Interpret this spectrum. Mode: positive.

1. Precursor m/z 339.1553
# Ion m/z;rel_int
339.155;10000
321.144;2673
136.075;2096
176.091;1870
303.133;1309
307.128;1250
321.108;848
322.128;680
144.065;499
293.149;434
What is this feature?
C16H23N2O6+; most likely C16H22N2O6 as [M+H]+. No structure assigned. Estimated probability 0.87. RT 171 s.
Peaks:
  339.155 C16H23N2O6+ precursor
  322.128 C16H20NO6+ (NH3 lost)
  321.144 C16H21N2O5+ (H2O lost)
  307.128 C15H19N2O5+ (CH4O lost)
  303.133 C16H19N2O4+ (2 H2O lost)
  293.149 C15H21N2O4+ (CH2O2 lost)
  176.091 C7H14NO4+
  144.065 C6H10NO3+
  136.075 C8H10NO+

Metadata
Instrument: Orbitrap Fusion Lumos
Method: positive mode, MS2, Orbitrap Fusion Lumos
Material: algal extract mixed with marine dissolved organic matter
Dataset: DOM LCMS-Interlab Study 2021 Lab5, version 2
